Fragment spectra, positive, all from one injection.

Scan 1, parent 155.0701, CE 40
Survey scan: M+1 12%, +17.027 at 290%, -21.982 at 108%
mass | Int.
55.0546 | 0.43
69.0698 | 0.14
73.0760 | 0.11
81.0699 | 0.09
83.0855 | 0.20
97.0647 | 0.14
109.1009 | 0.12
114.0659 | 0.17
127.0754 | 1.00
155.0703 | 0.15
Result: Ion formula C8H11O3+; adduct and structure open. tR 4.7 min.
Assigned peaks: m/z 55.0546 C4H7+; m/z 69.0698 C5H9+; m/z 81.0699 C6H9+; m/z 83.0855 C6H11+; m/z 97.0647 C6H9O+; m/z 127.0754 C7H11O2+; m/z 155.0703 precursor

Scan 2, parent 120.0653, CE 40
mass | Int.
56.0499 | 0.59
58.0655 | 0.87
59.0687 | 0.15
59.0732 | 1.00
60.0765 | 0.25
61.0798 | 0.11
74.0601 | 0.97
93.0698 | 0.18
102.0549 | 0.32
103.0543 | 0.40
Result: C4H10NO3+; most likely C4H9NO3 as [M+H]+. No structure assigned. Class: Carboxylic acids and derivatives. tR 8.1 min.
Ranked candidates for C4H9NO3 [M+H]+: threonine, CC(O)C(N)C(=O)O (38%); N-Methylserine, CNC(CO)C(=O)O (4%); none of these (58%)
Assigned peaks: m/z 56.0499 C3H6N+; m/z 58.0655 C3H8N+; m/z 74.0601 C3H8NO+; m/z 102.0549 C4H8NO2+

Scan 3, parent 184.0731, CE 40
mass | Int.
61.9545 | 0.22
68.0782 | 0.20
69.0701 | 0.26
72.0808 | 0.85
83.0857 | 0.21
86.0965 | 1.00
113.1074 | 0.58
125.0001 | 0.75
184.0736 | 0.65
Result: Ion formula C5H15NO4P+; adduct and structure open. Possibly formed in the source. tR 3.6 min.
Assigned peaks: m/z 69.0701 C5H9+; m/z 72.0808 C4H10N+; m/z 86.0965 C5H12N+; m/z 125.0001 C2H6O4P+; m/z 184.0736 precursor

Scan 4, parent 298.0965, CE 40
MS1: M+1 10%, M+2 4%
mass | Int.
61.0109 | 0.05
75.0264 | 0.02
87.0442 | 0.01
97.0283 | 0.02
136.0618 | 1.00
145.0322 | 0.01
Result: C11H15N5O3S, seen as [M+H]+. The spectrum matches 5'-methylthioadenosine, CSCC1OC(n2cnc3c(N)ncnc32)C(O)C1O (MSI level 2). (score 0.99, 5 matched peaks). tR 4.4 min.
Assigned peaks: m/z 61.0109 C2H5S+; m/z 75.0264 C3H7S+; m/z 97.0283 C5H5O2+; m/z 136.0618 C5H6N5+ protonated adenine; m/z 145.0322 C6H9O2S+

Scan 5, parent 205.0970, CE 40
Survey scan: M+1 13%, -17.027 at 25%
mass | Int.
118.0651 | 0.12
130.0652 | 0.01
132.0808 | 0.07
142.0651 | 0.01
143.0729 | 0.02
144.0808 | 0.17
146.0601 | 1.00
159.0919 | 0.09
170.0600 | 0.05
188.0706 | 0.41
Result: Neutral formula C11H12N2O2 ([M+H]+); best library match Tryptophan, SMILES NC(Cc1c[nH]c2ccccc12)C(=O)O. Compound class: Indoles and derivatives. tR 7.4 min.
Assigned peaks: m/z 118.0651 C8H8N+ (*c1c[nH]c2ccccc12); m/z 130.0652 C9H8N+ indolylmethyl (quinolinium); m/z 132.0808 C9H10N+ (*Cc1c[nH]c2ccccc12); m/z 142.0651 C10H8N+; m/z 144.0808 C10H10N+; m/z 146.0601 C9H8NO+; m/z 159.0919 C10H11N2+ tryptophan immonium; m/z 170.0600 C11H8NO+; m/z 188.0706 C11H10NO2+

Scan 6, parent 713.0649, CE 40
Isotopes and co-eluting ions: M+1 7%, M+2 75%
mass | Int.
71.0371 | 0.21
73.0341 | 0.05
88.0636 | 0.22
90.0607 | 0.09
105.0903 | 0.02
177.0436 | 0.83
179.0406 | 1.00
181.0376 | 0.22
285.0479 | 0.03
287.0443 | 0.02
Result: No confident match or formula. tR 7.0 min.

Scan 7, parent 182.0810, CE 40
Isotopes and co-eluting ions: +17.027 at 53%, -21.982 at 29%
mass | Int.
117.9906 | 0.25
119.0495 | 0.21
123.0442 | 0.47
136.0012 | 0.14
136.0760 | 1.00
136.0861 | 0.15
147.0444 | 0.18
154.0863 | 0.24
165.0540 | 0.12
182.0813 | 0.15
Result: Tentative: Tyrosine (C9H11NO3, [M+H]+), c1(CC(N)C(=O)O)ccc(O)cc1, or a close isomer. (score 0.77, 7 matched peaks). tR 7.8 min.
Assigned peaks: m/z 119.0495 C8H7O+; m/z 123.0442 C7H7O2+; m/z 136.0760 C8H10NO+; m/z 147.0444 C9H7O2+; m/z 165.0540 C9H9O3+; m/z 182.0813 precursor

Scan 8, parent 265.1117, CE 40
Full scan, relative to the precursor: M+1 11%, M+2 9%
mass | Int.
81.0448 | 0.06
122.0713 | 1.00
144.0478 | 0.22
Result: Ion formula C12H17N4OS+; adduct and structure open. Class: Diazines. tR 8.6 min.
Assigned peaks: m/z 81.0448 C4H5N2+; m/z 122.0713 C6H8N3+; m/z 144.0478 C6H10NOS+

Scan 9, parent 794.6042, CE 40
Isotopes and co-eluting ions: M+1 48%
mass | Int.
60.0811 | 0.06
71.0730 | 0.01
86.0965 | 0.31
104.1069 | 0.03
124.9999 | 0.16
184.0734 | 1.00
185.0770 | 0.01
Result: Level 3: PC O-38:5 | C46H84NO7P | [M+H]+. tR 3.6 min.
Assigned peaks: m/z 60.0811 C3H10N+; m/z 86.0965 C5H12N+; m/z 124.9999 C2H6O4P+; m/z 184.0734 C5H15NO4P+

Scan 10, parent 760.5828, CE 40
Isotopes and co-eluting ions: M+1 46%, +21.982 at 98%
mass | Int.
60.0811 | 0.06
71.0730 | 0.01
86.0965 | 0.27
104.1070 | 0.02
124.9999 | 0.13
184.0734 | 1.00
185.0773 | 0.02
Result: Level 3: PC 34:1 | C42H82NO8P | [M+H]+. Only the total of carbons and double bonds is known. tR 3.7 min.
Assigned peaks: m/z 60.0811 C3H10N+; m/z 86.0965 C5H12N+; m/z 124.9999 C2H6O4P+; m/z 184.0734 C5H15NO4P+

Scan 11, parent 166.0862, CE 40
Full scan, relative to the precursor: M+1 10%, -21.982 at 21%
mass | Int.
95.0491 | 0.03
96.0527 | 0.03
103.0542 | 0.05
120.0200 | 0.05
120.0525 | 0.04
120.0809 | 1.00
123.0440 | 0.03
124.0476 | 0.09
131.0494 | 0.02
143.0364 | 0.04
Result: Putatively Phenylalanine (C9H11NO2, [M+H]+): NC(Cc1ccccc1)C(=O)O. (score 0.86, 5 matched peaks). tR 8.5 min.
Assigned peaks: m/z 103.0542 C8H7+; m/z 120.0809 C8H10N+; m/z 131.0494 C9H7O+

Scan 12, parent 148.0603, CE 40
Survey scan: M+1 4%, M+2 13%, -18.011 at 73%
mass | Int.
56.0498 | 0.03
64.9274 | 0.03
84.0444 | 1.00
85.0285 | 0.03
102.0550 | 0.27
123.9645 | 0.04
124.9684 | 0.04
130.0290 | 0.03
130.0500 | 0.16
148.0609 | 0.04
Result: [M+H]+, C5H9NO4, NC(CCC(=O)O)C(=O)O, glutamic acid [level 2]. Belongs to Carboxylic acids and derivatives. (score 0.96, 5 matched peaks). tR 7.8 min.
Assigned peaks: m/z 56.0498 C3H6N+; m/z 84.0444 C4H6NO+; m/z 85.0285 C4H5O2+; m/z 102.0550 C4H8NO2+; m/z 130.0500 C5H8NO3+; m/z 148.0609 precursor

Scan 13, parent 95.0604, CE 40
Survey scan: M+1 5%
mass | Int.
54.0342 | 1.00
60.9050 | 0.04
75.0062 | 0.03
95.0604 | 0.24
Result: Ion formula C5H7N2+; adduct and structure open. tR 1.7 min.
Assigned peaks: m/z 54.0342 C3H4N+; m/z 95.0604 precursor

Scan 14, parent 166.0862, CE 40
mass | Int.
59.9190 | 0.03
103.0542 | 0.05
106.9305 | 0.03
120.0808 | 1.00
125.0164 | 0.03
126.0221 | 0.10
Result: C9H12NO2+; most likely C9H11NO2 as [M+H]+. No structure assigned. tR 8.9 min.
Ranked candidates for C9H11NO2 [M+H]+: Phenylalanine, NC(Cc1ccccc1)C(=O)O (47%); none of these (53%)
Assigned peaks: m/z 103.0542 C8H7+; m/z 120.0808 C8H10N+

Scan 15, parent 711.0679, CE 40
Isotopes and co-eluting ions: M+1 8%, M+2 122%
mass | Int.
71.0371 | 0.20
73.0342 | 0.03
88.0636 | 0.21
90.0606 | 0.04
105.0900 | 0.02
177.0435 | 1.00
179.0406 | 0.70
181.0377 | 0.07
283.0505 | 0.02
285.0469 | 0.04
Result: No confident match or formula. tR 7.0 min.

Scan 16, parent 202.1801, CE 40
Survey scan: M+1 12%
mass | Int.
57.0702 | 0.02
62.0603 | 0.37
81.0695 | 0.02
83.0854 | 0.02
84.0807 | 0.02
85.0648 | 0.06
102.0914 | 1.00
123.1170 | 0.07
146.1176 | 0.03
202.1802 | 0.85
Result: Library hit: 4-Hydroxy-1-(2-hydroxyethyl)-2,2,6,6-tetramethylpiperidine; C11H23NO2; [M+H]+; CC1(C)CC(O)CC(C)(C)N1CCO. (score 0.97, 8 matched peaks). tR 5.6 min.
Assigned peaks: m/z 62.0603 C2H8NO+; m/z 81.0695 C6H9+; m/z 83.0854 C6H11+; m/z 84.0807 C5H10N+ tetrahydropyridinium (piperidine type); m/z 85.0648 C5H9O+; m/z 102.0914 C5H12NO+; m/z 123.1170 C9H15+; m/z 146.1176 C7H16NO2+; m/z 202.1802 precursor

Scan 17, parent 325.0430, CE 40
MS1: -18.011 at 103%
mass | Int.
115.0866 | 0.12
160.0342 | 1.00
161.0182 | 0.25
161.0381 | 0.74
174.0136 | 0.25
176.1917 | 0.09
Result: No annotation. tR 8.9 min.

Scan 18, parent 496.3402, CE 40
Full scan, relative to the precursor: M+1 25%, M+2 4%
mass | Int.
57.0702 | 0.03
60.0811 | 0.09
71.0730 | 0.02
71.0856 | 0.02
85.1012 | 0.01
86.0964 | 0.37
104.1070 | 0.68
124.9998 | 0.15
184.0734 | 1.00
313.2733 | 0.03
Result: [M+H]+ of LPC 16:0, C24H50NO7P (rule-based lipid annotation). tR 3.8 min.
Assigned peaks: m/z 60.0811 C3H10N+; m/z 86.0964 C5H12N+; m/z 104.1070 C5H14NO+; m/z 124.9998 C2H6O4P+; m/z 184.0734 C5H15NO4P+

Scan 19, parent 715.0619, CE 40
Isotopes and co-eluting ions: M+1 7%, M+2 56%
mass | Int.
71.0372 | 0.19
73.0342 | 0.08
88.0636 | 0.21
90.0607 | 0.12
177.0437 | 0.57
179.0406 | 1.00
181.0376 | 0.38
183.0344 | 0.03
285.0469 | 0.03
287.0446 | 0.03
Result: Unknown. tR 7.1 min.

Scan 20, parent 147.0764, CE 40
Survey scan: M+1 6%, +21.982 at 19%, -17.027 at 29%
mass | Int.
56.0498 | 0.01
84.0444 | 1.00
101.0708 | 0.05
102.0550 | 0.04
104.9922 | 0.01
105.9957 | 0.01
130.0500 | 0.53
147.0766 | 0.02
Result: Glutamine, NC(=O)CCC(N)C(=O)O; C5H10N2O3, [M+H]+. No standard was run. tR 10.5 min.
Ranked candidates for C5H10N2O3 [M+H]+: Glutamine, NC(=O)CCC(N)C(=O)O (91%); none of these (9%)
Assigned peaks: m/z 84.0444 C4H6NO+; m/z 101.0708 C4H9N2O+; m/z 130.0500 C5H8NO3+; m/z 147.0766 precursor

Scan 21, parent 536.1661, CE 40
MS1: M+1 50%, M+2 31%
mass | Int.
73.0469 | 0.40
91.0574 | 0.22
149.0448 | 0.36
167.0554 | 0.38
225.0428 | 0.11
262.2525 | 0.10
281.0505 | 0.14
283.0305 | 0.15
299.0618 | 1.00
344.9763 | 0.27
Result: Unknown. tR 3.0 min.

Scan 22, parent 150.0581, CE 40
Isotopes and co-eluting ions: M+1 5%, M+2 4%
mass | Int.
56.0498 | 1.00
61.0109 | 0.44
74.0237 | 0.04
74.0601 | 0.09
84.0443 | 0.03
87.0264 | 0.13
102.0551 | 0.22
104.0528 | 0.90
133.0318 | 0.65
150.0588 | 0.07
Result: [M+H]+, C5H11NO2S, OC(=O)C(N)CCSC, Methionine [level 2]. Class: Organic acids and derivatives > Carboxylic acids and derivatives. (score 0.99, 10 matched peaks). tR 8.1 min.
Assigned peaks: m/z 56.0498 C3H6N+; m/z 61.0109 C2H5S+; m/z 74.0237 C2H4NO2+; m/z 74.0601 C3H8NO+; m/z 84.0443 C4H6NO+; m/z 87.0264 C4H7S+; m/z 102.0551 C4H8NO2+; m/z 104.0528 C4H10NS+; m/z 133.0318 C5H9O2S+; m/z 150.0588 precursor

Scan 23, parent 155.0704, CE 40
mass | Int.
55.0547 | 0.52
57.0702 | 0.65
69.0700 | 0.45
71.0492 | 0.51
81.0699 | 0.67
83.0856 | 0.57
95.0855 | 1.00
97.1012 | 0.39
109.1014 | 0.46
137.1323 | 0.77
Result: Ion formula C8H11O3+; adduct and structure open. tR 3.1 min.
Ranked candidates for C8H10O3 [M+H]+: hexahydrophthalic anhydride, O=C1OC(=O)C2CCCCC12 (7%); Hydroxytyrosol, OCCc1ccc(O)c(O)c1 (6%); none of these (87%)
Assigned peaks: m/z 55.0547 C4H7+; m/z 57.0702 C4H9+; m/z 69.0700 C5H9+; m/z 71.0492 C4H7O+; m/z 81.0699 C6H9+; m/z 83.0856 C6H11+

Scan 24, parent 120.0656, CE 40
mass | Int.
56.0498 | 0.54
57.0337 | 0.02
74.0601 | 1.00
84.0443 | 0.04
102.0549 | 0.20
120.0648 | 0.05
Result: C4H10NO3+; most likely C4H9NO3 as [M+H]+. No structure assigned. Class: Carboxylic acids and derivatives. tR 9.8 min.
Assigned peaks: m/z 56.0498 C3H6N+; m/z 74.0601 C3H8NO+; m/z 102.0549 C4H8NO2+; m/z 120.0648 precursor

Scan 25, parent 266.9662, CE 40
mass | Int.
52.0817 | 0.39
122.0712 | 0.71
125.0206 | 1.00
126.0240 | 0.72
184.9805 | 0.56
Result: No confident match or formula. tR 9.7 min.

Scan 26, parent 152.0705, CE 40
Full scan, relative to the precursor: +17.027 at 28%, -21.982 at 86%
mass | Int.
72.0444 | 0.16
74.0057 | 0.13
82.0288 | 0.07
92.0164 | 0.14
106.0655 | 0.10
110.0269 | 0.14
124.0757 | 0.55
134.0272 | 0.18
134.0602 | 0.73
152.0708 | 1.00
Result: Ion formula C8H10NO2+; adduct and structure open. tR 7.8 min.
Assigned peaks: m/z 72.0444 C3H6NO+; m/z 82.0288 C4H4NO+; m/z 106.0655 C7H8N+; m/z 124.0757 C7H10NO+; m/z 134.0602 C8H8NO+; m/z 152.0708 precursor

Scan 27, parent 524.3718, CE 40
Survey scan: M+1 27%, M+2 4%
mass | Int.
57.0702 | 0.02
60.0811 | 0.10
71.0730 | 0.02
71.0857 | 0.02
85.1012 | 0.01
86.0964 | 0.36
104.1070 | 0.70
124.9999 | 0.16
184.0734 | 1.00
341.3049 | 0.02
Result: Lipid: LPC 18:0 (C26H54NO7P, [M+H]+). The spectrum gives chain length, not branching or attachment site. tR 3.9 min.
Assigned peaks: m/z 60.0811 C3H10N+; m/z 86.0964 C5H12N+; m/z 104.1070 C5H14NO+; m/z 124.9999 C2H6O4P+; m/z 184.0734 C5H15NO4P+

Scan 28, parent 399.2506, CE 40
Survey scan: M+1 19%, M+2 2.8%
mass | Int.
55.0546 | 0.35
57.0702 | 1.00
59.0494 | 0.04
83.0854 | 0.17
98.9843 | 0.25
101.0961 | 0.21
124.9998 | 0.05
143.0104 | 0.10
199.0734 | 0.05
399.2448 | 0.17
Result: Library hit: Tri(butoxyethyl)phosphate; C18H39O7P; [M+H]+; CCCCOCCOP(=O)(OCCOCCCC)OCCOCCCC. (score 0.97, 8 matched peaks). tR 3.0 min.
Assigned peaks: m/z 55.0546 C4H7+; m/z 57.0702 C4H9+ (*CCCC); m/z 59.0494 C3H7O+; m/z 83.0854 C6H11+; m/z 98.9843 H4O4P+; m/z 101.0961 C6H13O+ (*CCOCCCC); m/z 124.9998 C2H6O4P+; m/z 143.0104 C2H8O5P+; m/z 199.0734 C6H16O5P+

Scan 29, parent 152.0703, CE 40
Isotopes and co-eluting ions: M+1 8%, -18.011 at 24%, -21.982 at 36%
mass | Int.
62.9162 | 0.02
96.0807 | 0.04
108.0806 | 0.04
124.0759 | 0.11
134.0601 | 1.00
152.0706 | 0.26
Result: Ion formula C8H10NO2+; adduct and structure open. tR 6.8 min.
Assigned peaks: m/z 108.0806 C7H10N+; m/z 124.0759 C7H10NO+; m/z 134.0601 C8H8NO+; m/z 152.0706 precursor

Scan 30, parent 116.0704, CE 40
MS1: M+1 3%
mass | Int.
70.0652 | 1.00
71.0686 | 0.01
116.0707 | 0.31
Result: Proline, O=C(O)C1CCCN1; C5H9NO2, [M+H]+. No standard was run. Class: Carboxylic acids and derivatives. tR 6.9 min.
Ranked candidates for C5H9NO2 [M+H]+: Proline, O=C(O)C1CCCN1 (92%); none of these (8%)
Assigned peaks: m/z 70.0652 C4H8N+ pyrrolinium (proline/pyrrolidine immonium); m/z 116.0707 precursor

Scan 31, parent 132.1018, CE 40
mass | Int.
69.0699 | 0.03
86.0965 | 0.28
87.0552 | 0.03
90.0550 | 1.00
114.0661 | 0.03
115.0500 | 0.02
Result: C6H14NO2+; most likely C6H13NO2 as [M+H]+. No structure assigned. Class: Carboxylic acids and derivatives. tR 9.9 min.
Assigned peaks: m/z 86.0965 C5H12N+; m/z 90.0550 C3H8NO2+

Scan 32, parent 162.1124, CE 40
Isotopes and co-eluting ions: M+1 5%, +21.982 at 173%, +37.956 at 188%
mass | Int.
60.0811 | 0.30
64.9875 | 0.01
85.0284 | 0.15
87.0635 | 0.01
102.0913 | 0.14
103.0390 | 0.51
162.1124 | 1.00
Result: Ion formula C7H16NO3+; adduct and structure open. tR 9.9 min.
Assigned peaks: m/z 60.0811 C3H10N+; m/z 85.0284 C4H5O2+; m/z 102.0913 C5H12NO+; m/z 103.0390 C4H7O3+; m/z 162.1124 precursor

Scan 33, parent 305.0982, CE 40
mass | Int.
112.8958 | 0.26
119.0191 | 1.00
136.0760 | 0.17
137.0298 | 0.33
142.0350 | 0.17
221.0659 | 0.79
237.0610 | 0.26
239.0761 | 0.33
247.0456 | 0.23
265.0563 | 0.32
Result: No annotation. tR 8.5 min.

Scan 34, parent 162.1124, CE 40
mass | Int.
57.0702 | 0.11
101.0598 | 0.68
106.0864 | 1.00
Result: Ion formula C7H16NO3+; adduct and structure open. tR 6.9 min.
Assigned peaks: m/z 57.0702 C4H9+; m/z 101.0598 C5H9O2+; m/z 106.0864 C4H12NO2+

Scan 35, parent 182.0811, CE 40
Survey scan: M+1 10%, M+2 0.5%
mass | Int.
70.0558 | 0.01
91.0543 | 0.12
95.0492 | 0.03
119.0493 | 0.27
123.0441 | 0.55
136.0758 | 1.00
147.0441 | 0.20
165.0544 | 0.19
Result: Level 2: Tyrosine | C9H11NO3 | [M+H]+ | NC(Cc1ccc(O)cc1)C(=O)O. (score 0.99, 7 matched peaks). tR 8.4 min.
Assigned peaks: m/z 91.0543 C7H7+; m/z 95.0492 C6H7O+; m/z 119.0493 C8H7O+; m/z 123.0441 C7H7O2+; m/z 136.0758 C8H10NO+; m/z 147.0441 C9H7O2+; m/z 165.0544 C9H9O3+

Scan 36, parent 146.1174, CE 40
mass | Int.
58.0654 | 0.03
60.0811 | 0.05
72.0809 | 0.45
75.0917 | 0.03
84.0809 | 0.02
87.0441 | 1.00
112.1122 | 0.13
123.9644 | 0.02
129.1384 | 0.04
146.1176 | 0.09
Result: Ion formula C7H16NO2+; adduct and structure open. tR 6.4 min.
Assigned peaks: m/z 60.0811 C3H10N+; m/z 72.0809 C4H10N+; m/z 87.0441 C4H7O2+; m/z 146.1176 precursor

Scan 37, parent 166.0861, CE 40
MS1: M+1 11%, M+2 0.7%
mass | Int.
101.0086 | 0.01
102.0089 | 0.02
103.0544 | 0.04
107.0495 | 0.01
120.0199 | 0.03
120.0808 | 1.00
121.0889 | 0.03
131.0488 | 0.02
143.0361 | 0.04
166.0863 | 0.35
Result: Ion formula C9H12NO2+; adduct and structure open. Class: Carboxylic acids and derivatives. tR 7.9 min.
Assigned peaks: m/z 103.0544 C8H7+; m/z 120.0808 C8H10N+; m/z 166.0863 precursor

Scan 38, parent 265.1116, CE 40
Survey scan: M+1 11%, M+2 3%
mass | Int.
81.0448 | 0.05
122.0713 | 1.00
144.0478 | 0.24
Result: Ion formula C12H17N4OS+; adduct and structure open. tR 8.2 min.
Assigned peaks: m/z 81.0448 C4H5N2+; m/z 122.0713 C6H8N3+; m/z 144.0478 C6H10NOS+

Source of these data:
Source: Mus musculus
MS platform: Thermo Q Exactive Plus Orbitrap
Preparation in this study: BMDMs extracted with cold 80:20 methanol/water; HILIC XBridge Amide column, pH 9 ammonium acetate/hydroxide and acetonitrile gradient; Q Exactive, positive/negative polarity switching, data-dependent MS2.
Run details: time: 16 hours; genotype: wild type; material: bone marrow-derived macrophages; treatment: IL-4; dose: 20 ng/mL
Project: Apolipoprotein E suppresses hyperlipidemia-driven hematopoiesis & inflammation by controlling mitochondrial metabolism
